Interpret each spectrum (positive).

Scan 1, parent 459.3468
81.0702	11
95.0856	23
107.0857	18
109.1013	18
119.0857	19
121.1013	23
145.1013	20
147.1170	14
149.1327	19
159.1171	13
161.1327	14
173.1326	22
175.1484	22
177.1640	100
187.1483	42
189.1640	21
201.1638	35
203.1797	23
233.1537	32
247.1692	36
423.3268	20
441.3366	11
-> C29H47O4+; most likely C29H46O4 as [M+H]+. No structure assigned. Class: Prenol lipids. Retention 386 s.
Annotated peaks: 81.0702 C6H9+; 95.0856 C7H11+; 107.0857 C8H11+; 109.1013 C8H13+; 119.0857 C9H11+; 121.1013 C9H13+; 145.1013 C11H13+; 147.1170 C11H15+; 149.1327 C11H17+; 159.1171 C12H15+; 161.1327 C12H17+; 173.1326 C13H17+; 175.1484 C13H19+; 177.1640 C13H21+; 187.1483 C14H19+; 189.1640 C14H21+; 201.1638 C15H21+; 203.1797 C15H23+; 233.1537 C15H21O2+; 247.1692 C16H23O2+; 423.3268 C29H43O2+ (loss of 2 H2O); 441.3366 C29H45O3+ (loss of H2O)

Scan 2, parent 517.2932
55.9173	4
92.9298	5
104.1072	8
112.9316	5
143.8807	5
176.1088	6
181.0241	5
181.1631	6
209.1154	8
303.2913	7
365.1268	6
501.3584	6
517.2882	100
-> No confident match or formula. Retention 386 s.

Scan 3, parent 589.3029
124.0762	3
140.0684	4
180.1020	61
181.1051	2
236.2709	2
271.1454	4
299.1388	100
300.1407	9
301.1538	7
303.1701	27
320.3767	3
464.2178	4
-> C33H41N4O6+; most likely C33H40N4O6 as [M+H]+. No structure assigned. Retention 388 s.
Annotated peaks: 180.1020 C10H14NO2+; 299.1388 C17H19N2O3+; 301.1538 C17H21N2O3+; 303.1701 C17H23N2O3+

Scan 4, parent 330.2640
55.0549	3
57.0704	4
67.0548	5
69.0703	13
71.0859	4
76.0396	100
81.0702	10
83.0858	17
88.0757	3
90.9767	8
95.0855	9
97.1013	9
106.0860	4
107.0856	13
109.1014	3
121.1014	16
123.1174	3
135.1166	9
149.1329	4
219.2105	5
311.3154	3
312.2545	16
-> [M+H]+, C18H35NO4, CCCCCCCCCCCCCC(O)CC(=O)NCC(=O)O, 3-hydroxyhexadecanoyl glycine [level 2] Chain isomers are possible. Retention 389 s.
Annotated peaks: 55.0549 C4H7+; 57.0704 C4H9+; 67.0548 C5H7+; 69.0703 C5H9+; 71.0859 C5H11+; 76.0396 C2H6NO2+; 81.0702 C6H9+; 83.0858 C6H11+; 95.0855 C7H11+; 97.1013 C7H13+; 107.0856 C8H11+; 109.1014 C8H13+; 121.1014 C9H13+; 123.1174 C9H15+; 135.1166 C10H15+; 149.1329 C11H17+; 219.2105 C16H27+; 312.2545 C18H34NO3+ (loss of H2O)

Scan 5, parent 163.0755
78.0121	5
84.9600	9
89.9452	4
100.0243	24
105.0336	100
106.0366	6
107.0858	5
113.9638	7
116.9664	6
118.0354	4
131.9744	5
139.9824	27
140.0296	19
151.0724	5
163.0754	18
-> Composition C10H11O2+; not identified further. Retention 390 s.
Annotated peaks: 105.0336 C7H5O+ (loss of C3H6O); 107.0858 C8H11+ (loss of C2O2); 163.0754 C10H11O2+ (precursor)
Chance of each structure: 3-hydroxypropyl benzoate, O=C(OCCCO)c1ccccc1 as [M+H-H2O]+, p=0.05; Benzoylacetone, CC(=O)CC(=O)c1ccccc1 as [M+H]+, p=0.05; Allyl benzoate, C=CCOC(=O)c1ccccc1 as [M+H]+, p=0.04; none of these, p=0.86

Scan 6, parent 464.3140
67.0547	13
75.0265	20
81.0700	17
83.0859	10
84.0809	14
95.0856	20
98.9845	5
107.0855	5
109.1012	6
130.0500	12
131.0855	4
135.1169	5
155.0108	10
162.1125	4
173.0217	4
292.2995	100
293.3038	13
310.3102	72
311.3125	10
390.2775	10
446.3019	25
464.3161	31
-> C23H47NO6P+; most likely C23H46NO6P as [M+H]+. No structure assigned. Class: Glycerophospholipids. Retention 391 s.
Annotated peaks: 67.0547 C5H7+; 81.0700 C6H9+; 83.0859 C6H11+; 84.0809 C5H10N+; 95.0856 C7H11+; 98.9845 H4O4P+; 107.0855 C8H11+; 109.1012 C8H13+; 130.0500 C5H8NO3+; 135.1169 C10H15+; 155.0108 C3H8O5P+; 162.1125 C7H16NO3+; 173.0217 C3H10O6P+; 292.2995 C20H38N+; 310.3102 C20H40NO+; 390.2775 C20H41NO4P+ (loss of C3H6O2); 446.3019 C23H45NO5P+ (loss of H2O); 464.3161 C23H47NO6P+ (precursor)
Chance of each structure for C23H46NO6P [M+H]+: CCCCCC=CCC=CCCCCCCCCNCCOP(=O)(O)OCC(O)CO (in silico), p=0.13; none of these, p=0.87

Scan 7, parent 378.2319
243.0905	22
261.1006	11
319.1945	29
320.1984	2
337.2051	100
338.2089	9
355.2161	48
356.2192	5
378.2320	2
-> Unknown. Retention 392 s.

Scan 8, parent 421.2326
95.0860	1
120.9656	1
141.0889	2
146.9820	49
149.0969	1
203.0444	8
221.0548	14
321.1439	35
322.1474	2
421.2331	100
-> C18H39NaO7P+; most likely C18H39O7P as [M+Na]+. No structure assigned. Class: Organic phosphoric acids and derivatives. Retention 392 s.
Annotated peaks: 146.9820 C2H5NaO4P+; 203.0444 C6H13NaO4P+; 221.0548 C6H15NaO5P+; 321.1439 C12H27NaO6P+; 421.2331 C18H39NaO7P+ (precursor)
Chance of each structure for C18H39O7P [M+Na]+: Tri(butoxyethyl)phosphate, CCCCOCCOP(=O)(OCCOCCCC)OCCOCCCC, p=0.17; none of these, p=0.83

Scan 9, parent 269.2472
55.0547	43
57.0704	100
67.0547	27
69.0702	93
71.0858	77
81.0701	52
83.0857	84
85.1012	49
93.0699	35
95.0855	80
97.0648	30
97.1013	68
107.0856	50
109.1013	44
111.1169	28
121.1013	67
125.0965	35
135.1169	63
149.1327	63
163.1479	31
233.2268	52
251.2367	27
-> Composition C17H33O2+; not identified further. Class: Fatty Acyls. Retention 394 s.
Annotated peaks: 55.0547 C4H7+; 57.0704 C4H9+; 67.0547 C5H7+; 69.0702 C5H9+; 71.0858 C5H11+; 81.0701 C6H9+; 83.0857 C6H11+; 85.1012 C6H13+; 93.0699 C7H9+; 95.0855 C7H11+; 97.0648 C6H9O+; 97.1013 C7H13+; 107.0856 C8H11+; 109.1013 C8H13+; 111.1169 C8H15+; 121.1013 C9H13+; 125.0965 C8H13O+; 135.1169 C10H15+; 233.2268 C17H29+ (loss of 2 H2O); 251.2367 C17H31O+ (loss of H2O)
Chance of each structure for C17H34O3 [M+H-H2O]+: methyl 7-hydroxyhexadecanoate, CCCCCCCCCC(O)CCCCCC(=O)OC, p=0.07; methyl 10-hydroxyhexadecanoate, CCCCCCC(O)CCCCCCCCC(=O)OC, p=0.07; methyl 8-hydroxyhexadecanoate, CCCCCCCCC(O)CCCCCCC(=O)OC, p=0.06; methyl 6-hydroxyhexadecanoate, CCCCCCCCCCC(O)CCCCC(=O)OC, p=0.05; methyl 9-hydroxyhexadecanoate, CCCCCCCC(O)CCCCCCCC(=O)OC, p=0.03; none of these, p=0.72

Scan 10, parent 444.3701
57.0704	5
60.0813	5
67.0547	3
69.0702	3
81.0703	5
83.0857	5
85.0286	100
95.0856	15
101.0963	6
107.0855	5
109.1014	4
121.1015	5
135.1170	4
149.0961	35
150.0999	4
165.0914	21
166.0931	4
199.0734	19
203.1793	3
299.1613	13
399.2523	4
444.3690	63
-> Fragments are those of a acylcarnitine. Mass fits CAR 18:0;O, C25H49NO5, as [M+H]+. Only the carbons, unsaturation and extra oxygens of the chain are known. Retention 396 s.
Annotated peaks: 57.0704 C4H9+; 60.0813 C3H10N+; 81.0703 C6H9+; 83.0857 C6H11+; 85.0286 C4H5O2+; 95.0856 C7H11+; 101.0963 C6H13O+; 107.0855 C8H11+; 121.1015 C9H13+; 135.1170 C10H15+; 149.0961 C10H13O+; 165.0914 C10H13O2+; 444.3690 C25H50NO5+ (precursor)

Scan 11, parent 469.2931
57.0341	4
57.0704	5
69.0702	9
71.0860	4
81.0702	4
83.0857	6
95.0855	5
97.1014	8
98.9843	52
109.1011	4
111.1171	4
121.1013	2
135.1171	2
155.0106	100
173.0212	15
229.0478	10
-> [M+H]+ of LPG O-16:1, C22H45O8P. Retention 397 s.
Annotated peaks: 57.0341 C3H5O+; 57.0704 C4H9+; 69.0702 C5H9+; 71.0860 C5H11+; 83.0857 C6H11+; 95.0855 C7H11+; 97.1014 C7H13+; 98.9843 H4O4P+; 109.1011 C8H13+; 111.1171 C8H15+; 155.0106 C3H8O5P+; 173.0212 C3H10O6P+; 229.0478 C6H14O7P+

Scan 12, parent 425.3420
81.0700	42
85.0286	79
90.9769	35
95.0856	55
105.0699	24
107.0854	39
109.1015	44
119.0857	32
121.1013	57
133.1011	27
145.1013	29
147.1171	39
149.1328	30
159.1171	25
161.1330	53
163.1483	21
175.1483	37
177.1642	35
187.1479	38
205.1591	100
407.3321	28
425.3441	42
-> Composition C29H45O2+; not identified further. Retention 402 s.
Annotated peaks: 81.0700 C6H9+; 85.0286 C4H5O2+; 95.0856 C7H11+; 105.0699 C8H9+; 107.0854 C8H11+; 109.1015 C8H13+; 119.0857 C9H11+; 121.1013 C9H13+; 133.1011 C10H13+; 145.1013 C11H13+; 147.1171 C11H15+; 149.1328 C11H17+; 159.1171 C12H15+; 161.1330 C12H17+; 163.1483 C12H19+; 175.1483 C13H19+; 177.1642 C13H21+; 187.1479 C14H19+; 205.1591 C14H21O+; 407.3321 C29H43O+ (loss of H2O); 425.3441 C29H45O2+ (precursor)

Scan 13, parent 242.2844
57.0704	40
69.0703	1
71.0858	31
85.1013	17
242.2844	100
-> Composition C16H36N+; not identified further. Class: Organonitrogen compounds. Retention 404 s.
Annotated peaks: 57.0704 C4H9+; 71.0858 C5H11+; 85.1013 C6H13+; 242.2844 C16H36N+ (precursor)

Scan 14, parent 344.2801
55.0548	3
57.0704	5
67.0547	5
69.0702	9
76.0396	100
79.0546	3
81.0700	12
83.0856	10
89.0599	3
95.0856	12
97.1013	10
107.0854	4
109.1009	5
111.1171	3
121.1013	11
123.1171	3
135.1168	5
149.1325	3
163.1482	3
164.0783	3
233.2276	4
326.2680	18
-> Composition C19H38NO4+; not identified further. Class: Carboxylic acids and derivatives. Retention 404 s.
Annotated peaks: 57.0704 C4H9+; 67.0547 C5H7+; 69.0702 C5H9+; 76.0396 C2H6NO2+; 81.0700 C6H9+; 83.0856 C6H11+; 95.0856 C7H11+; 97.1013 C7H13+; 109.1009 C8H13+; 121.1013 C9H13+; 135.1168 C10H15+; 326.2680 C19H36NO3+ (loss of H2O)

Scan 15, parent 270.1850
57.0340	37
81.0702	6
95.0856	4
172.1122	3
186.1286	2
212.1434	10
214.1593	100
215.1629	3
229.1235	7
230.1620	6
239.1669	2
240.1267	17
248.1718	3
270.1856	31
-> C18H24NO+; most likely C18H23NO as [M+H]+. No structure assigned. Retention 409 s.
Annotated peaks: 57.0340 C3H5O+; 81.0702 C6H9+; 212.1434 C15H18N+ (loss of C3H6O); 214.1593 C15H20N+ (loss of C3H4O); 270.1856 C18H24NO+ (precursor)

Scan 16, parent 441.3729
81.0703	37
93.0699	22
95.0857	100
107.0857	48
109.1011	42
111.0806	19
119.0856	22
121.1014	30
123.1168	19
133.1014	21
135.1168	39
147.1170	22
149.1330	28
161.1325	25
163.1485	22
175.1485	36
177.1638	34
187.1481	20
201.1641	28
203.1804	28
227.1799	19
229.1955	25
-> C30H49O2+; most likely C30H48O2 as [M+H]+. No structure assigned. Class: Prenol lipids. Retention 411 s.
Annotated peaks: 81.0703 C6H9+; 93.0699 C7H9+; 95.0857 C7H11+; 107.0857 C8H11+; 109.1011 C8H13+; 111.0806 C7H11O+; 119.0856 C9H11+; 121.1014 C9H13+; 123.1168 C9H15+; 133.1014 C10H13+; 135.1168 C10H15+; 147.1170 C11H15+; 149.1330 C11H17+; 161.1325 C12H17+; 163.1485 C12H19+; 175.1485 C13H19+; 177.1638 C13H21+; 187.1481 C14H19+; 201.1641 C15H21+; 203.1804 C15H23+; 227.1799 C17H23+; 229.1955 C17H25+
Chance of each structure: Soyaspongenol C, CC1(C)C=CC2(C)CCC3(C)C(=CCC4C5(C)CCC(O)C(C)(CO)C5CCC43C)C2C1 as [M+H]+, p=0.22; soyasapogenol B, CC1(C)CC(O)C2(C)CCC3(C)C(=CCC4C5(C)CCC(O)C(C)(CO)C5CCC43C)C2C1 as [M+H-H2O]+, p=0.08; CC1C(=O)CCC2C1(C)CCC1C2(C)CCC2(C)C3CC(C)(CO)CCC3(CO)CCC12C as [M+H-H2O]+, p=0.03; none of these, p=0.67

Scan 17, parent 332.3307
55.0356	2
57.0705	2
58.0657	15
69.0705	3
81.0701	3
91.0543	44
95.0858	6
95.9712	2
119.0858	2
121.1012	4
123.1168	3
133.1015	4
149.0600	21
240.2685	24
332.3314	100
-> Benzyl-dimethyl-tetradecylammonium, CCCCCCCCCCCCCC[N+](C)(C)Cc1ccccc1 or a close isomer (C23H42N, [M]+). Class: Benzene and substituted derivatives. Retention 411 s.
Annotated peaks: 57.0705 C4H9+; 58.0657 C3H8N+; 69.0705 C5H9+; 81.0701 C6H9+; 91.0543 C7H7+; 95.0858 C7H11+; 119.0858 C9H11+; 121.1012 C9H13+; 123.1168 C9H15+; 133.1015 C10H13+; 240.2685 C16H34N+ (loss of C7H8); 332.3314 C23H42N+ (precursor)
Chance of each structure for C23H42N [M]+: Benzyl-dimethyl-tetradecylammonium, CCCCCCCCCCCCCC[N+](C)(C)Cc1ccccc1, p=0.97; none of these, p=0.03

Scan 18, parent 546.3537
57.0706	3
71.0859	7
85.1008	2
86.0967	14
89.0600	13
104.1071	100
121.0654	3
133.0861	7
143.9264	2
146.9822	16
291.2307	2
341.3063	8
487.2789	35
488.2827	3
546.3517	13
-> Lipid LPC 18:0 (C26H54NO7P, [M+Na]+), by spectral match. Compound class: lysophosphatidylcholine. Retention 412 s.
Annotated peaks: 86.0967 C5H12N+; 104.1071 C5H14NO+; 121.0654 C8H9O+; 146.9822 C2H5NaO4P+; 341.3063 C21H41O3+; 487.2789 C23H45NaO7P+ (loss of C3H9N); 546.3517 C26H54NNaO7P+ (precursor)

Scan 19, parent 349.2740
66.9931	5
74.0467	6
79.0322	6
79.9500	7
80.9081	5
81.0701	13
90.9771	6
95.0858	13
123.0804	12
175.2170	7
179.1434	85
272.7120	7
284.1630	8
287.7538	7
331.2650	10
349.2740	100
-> Composition C22H37O3+; not identified further. Retention 414 s.
Annotated peaks: 81.0701 C6H9+; 95.0858 C7H11+; 123.0804 C8H11O+; 179.1434 C12H19O+; 331.2650 C22H35O2+ (loss of H2O); 349.2740 C22H37O3+ (precursor)

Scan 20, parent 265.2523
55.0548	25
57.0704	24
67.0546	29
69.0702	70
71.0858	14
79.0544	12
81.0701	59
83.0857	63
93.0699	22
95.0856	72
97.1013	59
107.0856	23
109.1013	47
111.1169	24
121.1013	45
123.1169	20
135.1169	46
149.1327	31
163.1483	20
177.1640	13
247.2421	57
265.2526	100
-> Composition C18H33O+; not identified further. Class: Fatty Acyls. Retention 415 s.
Annotated peaks: 55.0548 C4H7+; 57.0704 C4H9+; 67.0546 C5H7+; 69.0702 C5H9+; 71.0858 C5H11+; 79.0544 C6H7+; 81.0701 C6H9+; 83.0857 C6H11+; 93.0699 C7H9+; 95.0856 C7H11+; 97.1013 C7H13+; 107.0856 C8H11+; 109.1013 C8H13+; 111.1169 C8H15+; 121.1013 C9H13+; 123.1169 C9H15+; 135.1169 C10H15+; 149.1327 C11H17+; 163.1483 C12H19+; 177.1640 C13H21+ (loss of C5H12O); 247.2421 C18H31+ (loss of H2O); 265.2526 C18H33O+ (precursor)

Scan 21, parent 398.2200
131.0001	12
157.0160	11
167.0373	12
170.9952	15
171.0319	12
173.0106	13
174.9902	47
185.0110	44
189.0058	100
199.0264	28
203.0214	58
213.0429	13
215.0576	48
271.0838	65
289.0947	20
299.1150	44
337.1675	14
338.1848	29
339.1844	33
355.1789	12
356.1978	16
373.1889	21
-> Unassigned. Retention 416 s.

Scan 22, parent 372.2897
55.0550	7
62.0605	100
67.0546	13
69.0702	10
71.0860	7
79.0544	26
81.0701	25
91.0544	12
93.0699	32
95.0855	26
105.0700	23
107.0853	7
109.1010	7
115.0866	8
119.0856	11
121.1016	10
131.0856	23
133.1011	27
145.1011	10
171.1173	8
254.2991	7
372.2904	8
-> NAE 22:6, C24H37NO2, [M+H]+; N-acylethanolamine by its class-specific fragments. Retention 418 s.
Annotated peaks: 55.0550 C4H7+; 62.0605 C2H8NO+; 67.0546 C5H7+; 69.0702 C5H9+; 71.0860 C5H11+; 79.0544 C6H7+; 81.0701 C6H9+; 91.0544 C7H7+; 93.0699 C7H9+; 95.0855 C7H11+; 105.0700 C8H9+; 107.0853 C8H11+; 109.1010 C8H13+; 119.0856 C9H11+; 121.1016 C9H13+; 131.0856 C10H11+; 133.1011 C10H13+; 145.1011 C11H13+; 171.1173 C13H15+; 372.2904 C24H38NO2+ (precursor)

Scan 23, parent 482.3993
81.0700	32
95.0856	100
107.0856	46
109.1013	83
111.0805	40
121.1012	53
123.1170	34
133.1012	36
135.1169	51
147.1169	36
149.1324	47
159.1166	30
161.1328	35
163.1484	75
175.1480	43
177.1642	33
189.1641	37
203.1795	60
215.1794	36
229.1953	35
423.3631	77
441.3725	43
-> Ion formula probably C32H52NO2+. This ion alone may not settle the call. Retention 422 s.
Annotated peaks: 81.0700 C6H9+; 95.0856 C7H11+; 107.0856 C8H11+; 109.1013 C8H13+; 111.0805 C7H11O+; 121.1012 C9H13+; 123.1170 C9H15+; 133.1012 C10H13+; 135.1169 C10H15+; 147.1169 C11H15+; 149.1324 C11H17+; 159.1166 C12H15+; 161.1328 C12H17+; 163.1484 C12H19+; 175.1480 C13H19+; 177.1642 C13H21+; 189.1641 C14H21+; 203.1795 C15H23+; 215.1794 C16H23+; 229.1953 C17H25+; 423.3631 C30H47O+ (loss of C2H5NO); 441.3725 C30H49O2+ (loss of C2H3N)

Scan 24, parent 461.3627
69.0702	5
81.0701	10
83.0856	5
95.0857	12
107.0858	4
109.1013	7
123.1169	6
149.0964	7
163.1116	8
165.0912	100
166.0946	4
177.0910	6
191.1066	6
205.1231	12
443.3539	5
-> Composition C29H49O4+; not identified further. Class: Prenol lipids. Retention 424 s.
Annotated peaks: 69.0702 C5H9+; 81.0701 C6H9+; 83.0856 C6H11+; 95.0857 C7H11+; 109.1013 C8H13+; 123.1169 C9H15+; 149.0964 C10H13O+; 163.1116 C11H15O+; 165.0912 C10H13O2+; 177.0910 C11H13O2+; 191.1066 C12H15O2+; 205.1231 C13H17O2+; 443.3539 C29H47O3+ (loss of H2O)

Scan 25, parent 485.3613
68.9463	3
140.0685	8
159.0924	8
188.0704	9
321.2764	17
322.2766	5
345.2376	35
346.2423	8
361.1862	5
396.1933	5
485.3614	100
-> Not annotated. Retention 424 s.
